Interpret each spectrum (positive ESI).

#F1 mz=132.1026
132.1020, 100 [C6H14NO2+ (precursor)]; 86.0974, 39 [C5H12N+ loss of CH2O2]; 122.0118, 24; 115.0751, 16 [C6H11O2+ loss of NH3]; 87.1030, 15
-> C6H14NO2+; most likely C6H13NO2 as [M+H]+. No structure assigned. Likely class: Carboxylic acids and derivatives. Confidence 0.93. Retention 1.4 min.
Chance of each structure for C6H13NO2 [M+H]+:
Leucine, CC(C)CC(N)C(=O)O, p=0.11
Isoleucine, CCC(C)C(N)C(=O)O, p=0.04
N-(2-hydroxy-3-methylbutan-2-yl)formamide, CC(C)C(C)(O)NC=O, p=0.03
other, p=0.82

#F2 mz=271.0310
271.0315, 100 [C9H11N4O2S2+ (precursor)]; 156.0105, 91 [C6H6NO2S+ from *S(=O)(=O)c1ccc(N)cc1]; 108.0450, 17 [C6H6NO+ loss of C3H5N3OS2]; 157.0133, 10; 116.0260, 6; 92.0503, 6 [C6H6N+ from *c1ccc(N)cc1]; 155.9780, 6; 157.9996, 4; 96.0488, 2; 149.9845, 2; 156.0776, 2
-> Neutral formula C9H10N4O2S2 ([M+H]+); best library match sulfamethizole, SMILES Cc1nnc(NS(=O)(=O)c2ccc(N)cc2)s1. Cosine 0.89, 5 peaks. Retention 2.4 min.

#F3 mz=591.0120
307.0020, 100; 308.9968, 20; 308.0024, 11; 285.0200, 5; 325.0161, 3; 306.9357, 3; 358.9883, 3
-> Composition C20H18Cl2N8NaO4S2+; not identified further. Likely class: Benzene and substituted derivatives. Confidence 0.97. Retention 2.8 min.

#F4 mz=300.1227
268.0962, 100 [C16H14NO3+ loss of CH4O]; 286.1057, 21 [C16H16NO4+ loss of CH2]; 269.1020, 14; 300.1254, 10 [C17H18NO4+ (precursor)]; 212.1079, 8 [C14H14NO+ loss of C3H4O3]; 257.2482, 5; 240.1000, 3; 286.0585, 2; 239.2367, 2; 287.1082, 2
-> Composition C17H18NO4+; not identified further. Likely class: Coumarins and derivatives. Confidence 1.00. Retention 4.6 min.

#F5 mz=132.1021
132.1015, 100 [C6H14NO2+ (precursor)]; 86.0974, 66 [C5H12N+ loss of CH2O2]; 121.9693, 32; 103.9507, 15; 114.0952, 14
-> C6H14NO2+; most likely C6H13NO2 as [M+H]+. No structure assigned. Confidence 0.92. Retention 5.6 min.
Chance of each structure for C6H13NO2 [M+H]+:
Isoleucine, CCC(C)C(N)C(=O)O, p=0.30
Leucine, CC(C)CC(N)C(=O)O, p=0.05
other, p=0.65

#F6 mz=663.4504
663.4527, 100 [C42H64O4P+ (precursor)]; 495.2633, 45 [C30H40O4P+ loss of C12H24]; 439.2033, 36 [C26H32O4P+]; 383.1399, 32 [C22H24O4P+]; 607.3839, 30 [C38H56O4P+ loss of C4H8]; 551.3234, 23 [C34H48O4P+ loss of C8H16]; 608.3953, 21; 552.3408, 19; 327.0788, 15; 384.0732, 11; 384.1465, 9; 496.2742, 9; 643.5540, 8; 117.0854, 7; 384.1159, 7; 496.2159, 6; 175.1248, 6; 137.0648, 6; 450.2363, 6; 552.2861, 6; 130.0502, 6; 498.8261, 6; 307.1018, 5; 413.3837, 5; 306.8262, 5; 251.0358, 5; 329.0892, 5; 146.9247, 5; 292.2096, 5; 497.2655, 5; 505.4435, 5 [C36H57O+ loss of C6H7O3P]; 252.0510, 5; 661.4803, 5; 319.2899, 4; 365.1551, 4; 369.1976, 4
-> Composition C42H64O4P+; not identified further. Confidence 0.99. Retention 9.0 min.

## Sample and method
Acquired on: maXis
Study design: Staphylococcus strains isolated from healthy human skin were cultured and their extracts analysed by LC-MS/MS. The data were used to find non-ribosomal peptides (e.g. lugdunin) by matching spectra to genomes. Some extracts were cleaned with a phospholipid removal kit and others were not.
Sample metadata: run type: pooled QC
Project: Staphylococcus healthy skin isolates
